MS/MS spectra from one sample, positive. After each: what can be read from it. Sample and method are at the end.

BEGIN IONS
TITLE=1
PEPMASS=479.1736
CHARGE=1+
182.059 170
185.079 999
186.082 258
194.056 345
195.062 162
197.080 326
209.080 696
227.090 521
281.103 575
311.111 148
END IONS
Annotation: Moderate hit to Kelampayoside A, COc1cc(OC2OC(COC3OCC(O)(CO)C3O)C(O)C(O)C2O)cc(OC)c1OC; C20H30O13 as [M+H]+. The formula is firmer than the structure. Could also be 2-[(3,4,5-trihydroxyoxan-2-yl)oxymethyl]-6-(3,4,5-trimethoxyphenoxy)oxane-3,4,5-triol (COc1cc(OC2OC(COC3OCC(O)C(O)C3O)C(O)C(O)C2O)cc(OC)c1OC). (Organic oxygen compounds / Organooxygen compounds). tR 2.5 min.
Fragment ions: 185.079 = C9H13O4+; 194.056 = C10H10O4+•; 197.080 = C10H13O4+; 209.080 = C11H13O4+; 227.090 = C11H15O5+; 281.103 = C14H17O6+; 311.111 = C15H19O7+

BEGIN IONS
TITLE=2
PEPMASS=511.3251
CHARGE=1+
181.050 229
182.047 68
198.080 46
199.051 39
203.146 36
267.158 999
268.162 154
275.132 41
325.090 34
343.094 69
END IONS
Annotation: Composition C26H48NaO8+; not identified further. tR 3.1 min.
Fragment ions: 181.050 = C9H9O4+

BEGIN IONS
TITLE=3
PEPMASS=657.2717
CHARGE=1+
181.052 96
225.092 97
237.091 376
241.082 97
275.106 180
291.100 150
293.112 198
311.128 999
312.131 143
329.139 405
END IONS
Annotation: Composition C38H41O10+; not identified further. tR 3.2 min.
Fragment ions: 225.092 = C15H13O2+; 237.091 = C16H13O2+; 275.106 = C19H15O2+; 291.100 = C19H15O3+; 311.128 = C19H19O4+; 329.139 = C19H21O5+

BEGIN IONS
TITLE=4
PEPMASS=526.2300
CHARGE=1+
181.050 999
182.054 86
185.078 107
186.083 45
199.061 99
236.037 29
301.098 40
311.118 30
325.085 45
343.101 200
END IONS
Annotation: Likely formula C25H32O11 ([M+NH4]+, ion C25H36NO11+). Class: Tannins. tR 3.5 min.
Fragment ions: 181.050 = C9H9O4+; 199.061 = C9H11O5+; 343.101 = C15H19O9+
Possible structures for C25H32O11 [M+NH4]+ (probability): 11% COc1cc(C(=O)OCC2OC(Oc3cc(C)c(O)cc3C(C)C)C(O)C(O)C2O)cc(OC)c1O (in silico); 3% COc1cc(C(=O)OCC2OC(OC(C)CCc3ccc(O)cc3)C(O)C(O)C2O)cc(OC)c1O (in silico); 86% none of these

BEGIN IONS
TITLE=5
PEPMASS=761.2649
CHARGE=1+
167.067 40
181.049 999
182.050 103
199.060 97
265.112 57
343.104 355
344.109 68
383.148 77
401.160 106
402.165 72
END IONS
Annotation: Composition C37H45O17+; not identified further. Class: Lignan glycosides. tR 3.7 min.
Fragment ions: 181.049 = C9H9O4+; 199.060 = C9H11O5+; 343.104 = C15H19O9+; 383.148 = C22H23O6+; 401.160 = C22H25O7+

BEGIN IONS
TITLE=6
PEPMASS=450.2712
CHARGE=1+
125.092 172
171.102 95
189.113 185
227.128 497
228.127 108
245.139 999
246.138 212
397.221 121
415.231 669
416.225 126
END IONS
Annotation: Best ion formula, uncertain: C21H40NO9+. tR 4.4 min.
Fragment ions: 171.102 = C9H15O3+; 189.113 = C9H17O4+; 227.128 = C12H19O4+; 245.139 = C12H21O5+; 246.138 = C19H18+•; 397.221 = C21H33O7+; 415.231 = C21H35O8+; 416.225 = C20H34NO8+

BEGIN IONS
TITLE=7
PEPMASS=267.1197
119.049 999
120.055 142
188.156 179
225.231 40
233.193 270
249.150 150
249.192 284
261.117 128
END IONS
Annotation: Unassigned. tR 5.1 min.

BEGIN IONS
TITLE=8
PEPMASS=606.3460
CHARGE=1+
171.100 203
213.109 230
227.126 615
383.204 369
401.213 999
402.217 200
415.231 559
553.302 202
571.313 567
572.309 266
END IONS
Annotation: Composition C29H52NO12+; not identified further. Class: Glycerolipids. tR 5.1 min.
Fragment ions: 227.126 = C12H19O4+; 383.204 = C20H31O7+; 401.213 = C20H33O8+; 415.231 = C21H35O8+; 553.302 = C29H45O10+; 571.313 = C29H47O11+; 572.309 = C28H46NO11+

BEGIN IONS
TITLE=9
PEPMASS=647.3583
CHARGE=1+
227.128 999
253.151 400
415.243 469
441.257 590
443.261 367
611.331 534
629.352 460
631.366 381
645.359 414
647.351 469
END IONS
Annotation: Best formula C38H43FN8O as [M+H]+; not identified further. tR 5.2 min.
Fragment ions: 227.128 = C13H15N4+; 253.151 = C9H17N8O+; 443.261 = C28H32FN4+; 611.331 = C38H41N7O+•; 629.352 = C38H42FN8+

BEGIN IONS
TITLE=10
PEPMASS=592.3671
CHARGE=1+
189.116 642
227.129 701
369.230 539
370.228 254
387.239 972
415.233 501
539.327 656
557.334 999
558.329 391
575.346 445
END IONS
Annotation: Composition C29H54NO11+; not identified further. tR 5.2 min.
Fragment ions: 227.129 = C12H19O4+; 387.239 = C20H35O7+; 415.233 = C21H35O8+; 557.334 = C29H49O10+; 558.329 = C28H48NO10+

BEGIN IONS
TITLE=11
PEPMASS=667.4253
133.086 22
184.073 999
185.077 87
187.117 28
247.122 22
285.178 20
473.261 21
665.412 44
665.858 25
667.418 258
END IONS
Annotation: No confident match or formula. tR 6.5 min.

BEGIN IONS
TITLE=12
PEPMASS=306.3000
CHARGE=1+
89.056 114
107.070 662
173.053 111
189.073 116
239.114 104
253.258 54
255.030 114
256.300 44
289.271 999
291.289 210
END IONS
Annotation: Composition C17H40NO3+; not identified further. Another ion of the same compound would help confirm this. tR 7.0 min.
Fragment ions: 107.070 = C4H11O3+; 289.271 = C17H37O3+

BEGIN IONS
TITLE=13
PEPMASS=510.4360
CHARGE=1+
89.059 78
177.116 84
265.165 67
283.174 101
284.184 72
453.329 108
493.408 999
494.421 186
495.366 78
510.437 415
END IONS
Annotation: Composition C27H60NO7+; not identified further. Another ion of the same compound would help confirm this. tR 7.5 min.
Fragment ions: 265.165 = C12H25O6+; 283.174 = C12H27O7+; 493.408 = C27H57O7+; 510.437 = C27H60NO7+ precursor

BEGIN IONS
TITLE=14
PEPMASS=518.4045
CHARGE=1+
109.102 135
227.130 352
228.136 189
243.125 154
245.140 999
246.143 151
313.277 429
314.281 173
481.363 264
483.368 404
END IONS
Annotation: Composition C28H56NO7+; not identified further. Class: Glycerolipids. tR 7.7 min.
Fragment ions: 109.102 = C8H13+; 227.130 = C15H17NO+•; 245.140 = C12H21O5+; 483.368 = C28H51O6+

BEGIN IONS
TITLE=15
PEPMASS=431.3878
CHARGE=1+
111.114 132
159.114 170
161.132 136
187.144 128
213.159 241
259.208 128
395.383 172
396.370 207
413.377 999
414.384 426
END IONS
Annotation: Composition C29H51O2+; not identified further. tR 7.8 min.
Fragment ions: 161.132 = C12H17+; 413.377 = C29H49O+; 414.384 = C29H50O+•

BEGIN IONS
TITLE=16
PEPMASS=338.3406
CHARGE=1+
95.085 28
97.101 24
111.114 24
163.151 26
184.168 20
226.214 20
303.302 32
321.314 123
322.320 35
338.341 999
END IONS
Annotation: [M+H]+ of FA 22:1 amide, C22H43NO. tR 8.3 min.
Fragment ions: 95.085 = C7H11+; 97.101 = C7H13+; 184.168 = C11H22NO+; 226.214 = C14H28NO+; 303.302 = C22H39+; 321.314 = C22H41O+; 338.341 = C22H44NO+ precursor

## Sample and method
Species: Homo sapiens
MS platform: maXis
Preparation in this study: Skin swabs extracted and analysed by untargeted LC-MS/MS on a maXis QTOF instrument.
Sample: material: skin swab; clinical group: psoriasis
Dataset: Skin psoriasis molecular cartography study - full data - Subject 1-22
Keywords: Skin, Psoriasis
